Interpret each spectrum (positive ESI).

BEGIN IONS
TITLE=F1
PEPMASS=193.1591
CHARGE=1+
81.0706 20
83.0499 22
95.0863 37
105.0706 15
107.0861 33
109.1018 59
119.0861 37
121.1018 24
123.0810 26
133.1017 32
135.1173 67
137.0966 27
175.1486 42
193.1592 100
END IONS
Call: Ion formula C13H21O+; adduct and structure open. Confidence 1.00. tR 10.7 min.
Peaks:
81.0706: C6H9+
83.0499: C5H7O+
95.0863: C7H11+ (C6H10O lost)
105.0706: C8H9+ (C5H12O lost)
107.0861: C8H11+ (C5H10O lost)
109.1018: C8H13+ (C5H8O lost)
119.0861: C9H11+ (C4H10O lost)
121.1018: C9H13+ (C4H8O lost)
123.0810: C8H11O+ (C5H10 lost)
133.1017: C10H13+ (C3H8O lost)
135.1173: C10H15+ (C3H6O lost)
137.0966: C9H13O+ (C4H8 lost)
175.1486: C13H19+ (H2O lost)
193.1592: precursor
Possible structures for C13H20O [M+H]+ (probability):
Ionone, CC(=O)C=CC1C(C)=CCCC1(C)C (12%)
other (88%)

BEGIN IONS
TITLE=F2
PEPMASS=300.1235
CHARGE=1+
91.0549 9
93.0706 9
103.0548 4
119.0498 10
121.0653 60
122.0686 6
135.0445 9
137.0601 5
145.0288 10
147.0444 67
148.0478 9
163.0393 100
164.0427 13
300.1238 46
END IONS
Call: Ion formula C17H18NO4+; adduct and structure open. Likely class: Cinnamic acids and derivatives. Confidence 1.00. tR 10.7 min.
Peaks:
91.0549: C7H7+
93.0706: C7H9+
119.0498: C8H7O+
121.0653: C8H9O+
135.0445: C8H7O2+
137.0601: C8H9O2+
145.0288: C9H5O2+
147.0444: C9H7O2+
163.0393: C9H7O3+
300.1238: precursor

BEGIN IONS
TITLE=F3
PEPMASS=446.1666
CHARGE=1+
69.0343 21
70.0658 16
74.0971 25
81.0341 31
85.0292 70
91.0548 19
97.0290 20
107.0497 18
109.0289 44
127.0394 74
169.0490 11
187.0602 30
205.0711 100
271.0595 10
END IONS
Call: Ion formula C19H28NO11+; adduct and structure open. Confidence 0.99. tR 10.8 min.
Peaks:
69.0343: C4H5O+
81.0341: C5H5O+
85.0292: C4H5O2+
91.0548: C7H7+
97.0290: C5H5O2+
107.0497: C7H7O+
109.0289: C6H5O2+
127.0394: C6H7O3+
187.0602: C8H11O5+
205.0711: C8H13O6+

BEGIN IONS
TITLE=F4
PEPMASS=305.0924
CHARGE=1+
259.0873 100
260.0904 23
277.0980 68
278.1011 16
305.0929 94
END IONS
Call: C18H13N2O3+; most likely C18H12N2O3 as [M+H]+. No structure assigned. Confidence 0.98. tR 10.8 min.
Peaks:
259.0873: C17H11N2O+ (CH2O2 lost)
277.0980: C17H13N2O2+ (CO lost)
305.0929: precursor
Possible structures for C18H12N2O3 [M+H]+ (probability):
O=C(O)c1cc2c([nH]c3ccccc32)c(-c2ccc(O)cc2)n1 (47%)
O=C(O)c1cc2c([nH]c3ccccc32)c(-c2cccc(O)c2)n1 (13%)
6-phenoxy-9H-pyrido[3,4-b]indole-3-carboxylic acid, O=C(O)c1cc2c(cn1)[nH]c1ccc(Oc3ccccc3)cc12 (5%)
other (35%)

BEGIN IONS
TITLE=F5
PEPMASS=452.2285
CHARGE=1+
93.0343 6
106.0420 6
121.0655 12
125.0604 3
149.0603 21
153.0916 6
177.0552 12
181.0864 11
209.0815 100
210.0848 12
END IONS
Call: C23H34NO8+; most likely C23H30O8 as [M+NH4]+. No structure assigned. Confidence 0.99. tR 10.8 min.
Peaks:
93.0343: C6H5O+
121.0655: C8H9O+
149.0603: C9H9O2+
153.0916: C9H13O2+
177.0552: C10H9O3+
181.0864: C10H13O3+
209.0815: C11H13O4+
Possible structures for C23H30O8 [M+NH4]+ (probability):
Myristicanol A, COc1cc(C(O)C(C)Oc2c(OC)cc(C=CCO)cc2OC)cc(OC)c1OC (15%)
COc1cc(C(OC)C(C)Oc2c(OC)cc(C=CCO)cc2OC)cc(OC)c1O (in silico) (8%)
other (77%)

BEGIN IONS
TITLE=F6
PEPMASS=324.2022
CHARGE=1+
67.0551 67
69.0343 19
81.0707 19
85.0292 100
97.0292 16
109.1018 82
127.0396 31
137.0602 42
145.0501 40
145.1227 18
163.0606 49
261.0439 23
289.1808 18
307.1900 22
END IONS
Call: C14H30NO7+; most likely C14H26O7 as [M+NH4]+. No structure assigned. Confidence 0.95. tR 10.8 min.
Peaks:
67.0551: C5H7+
69.0343: C4H5O+
81.0707: C6H9+
85.0292: C4H5O2+
97.0292: C5H5O2+
109.1018: C8H13+
127.0396: C6H7O3+
137.0602: C8H9O2+
145.0501: C6H9O4+
145.1227: C8H17O2+
163.0606: C6H11O5+

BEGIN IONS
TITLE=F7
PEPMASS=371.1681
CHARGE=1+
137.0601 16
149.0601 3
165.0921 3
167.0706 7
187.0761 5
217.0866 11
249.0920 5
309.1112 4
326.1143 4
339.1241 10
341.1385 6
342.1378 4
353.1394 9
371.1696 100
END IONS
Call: C16H28NaO8+; most likely C16H28O8 as [M+Na]+. No structure assigned. Likely class: Fatty Acyls. This ion alone may not settle the call. Confidence 0.92. tR 10.8 min.
Peaks:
137.0601: C8H9O2+
149.0601: C9H9O2+
165.0921: C10H13O2+
167.0706: C9H11O3+
187.0761: C12H11O2+
217.0866: C13H13O3+
371.1696: precursor

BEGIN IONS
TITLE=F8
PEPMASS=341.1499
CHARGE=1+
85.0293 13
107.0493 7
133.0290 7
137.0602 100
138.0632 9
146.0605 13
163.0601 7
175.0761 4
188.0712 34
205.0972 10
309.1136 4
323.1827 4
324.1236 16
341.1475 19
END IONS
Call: [M+H]+ of C19H20N2O4; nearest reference COc1cc(CNC(Cc2c[nH]c3ccccc23)C(=O)O)ccc1O, or a close isomer. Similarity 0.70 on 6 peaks. tR 10.8 min.
Peaks:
137.0602: C8H9O2+
146.0605: C9H8NO+
188.0712: C11H10NO2+
341.1475: precursor

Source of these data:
Organism or sample type: Cyrtopodium glutiniferum
Mass spectrometer: Q Exactive Plus
Preparation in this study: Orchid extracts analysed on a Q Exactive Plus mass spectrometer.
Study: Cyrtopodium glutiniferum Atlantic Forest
